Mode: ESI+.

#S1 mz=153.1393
over 15%: 82.0657 [C5H8N+] 136.1128 [C9H14N+] 153.1395 [C9H17N2+ (precursor)]
up to 15%: 83.0684 84.0806 94.0640 95.0495 108.0801 137.1161
Assignment: The ion is C9H17N2+. Retention 2.7 min.

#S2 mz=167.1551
over 15%: 86.0960 [C5H12N+] 94.0649 [C6H8N+] 150.1286 [C10H16N+] 167.1555 [C10H19N2+ (precursor)]
up to 15%: 82.0643 84.0819 87.1017 98.0963 108.0793 109.0527 122.0962 127.0762 133.1024 138.0526 151.0795 151.1316
Assignment: The ion is C10H19N2+. Retention 2.8 min.

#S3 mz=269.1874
over 15%: 269.1881 [C14H25N2O3+ (precursor)]
up to 15%: 84.0798 105.0706 [C8H9+] 121.0768 [C7H9N2+] 122.0853 [C7H10N2+•] 130.0656 [C9H8N+] 133.0744 134.0846 [C8H10N2+•] 135.0909 136.1134 [C9H14N+] 142.1225 [C8H16NO+] 146.0623 148.0993 [C9H12N2+•] 177.1405 178.1476 [C11H18N2+•] 179.1515 191.1559 [C12H19N2+] 205.1701 [C13H21N2+] 221.1637 224.1797 233.1683 251.1765 [C14H23N2O2+]
Assignment: Ion C14H25N2O3+; neutral C14H24N2O3, RDBE 4; structure open. Retention 2.8 min.

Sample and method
Organism: Homo sapiens
Acquired on: maXis
Preparation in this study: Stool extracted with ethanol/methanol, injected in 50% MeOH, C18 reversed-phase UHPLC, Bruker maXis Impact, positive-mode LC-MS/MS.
Recent antibiotic use: <6 months
Extract: ethanol extraction
Material: stool
Clinical group: rotavirus vaccine non-responder
Dataset: CMI - UVA Fecal Metabolomics 10.11.2018
MassIVE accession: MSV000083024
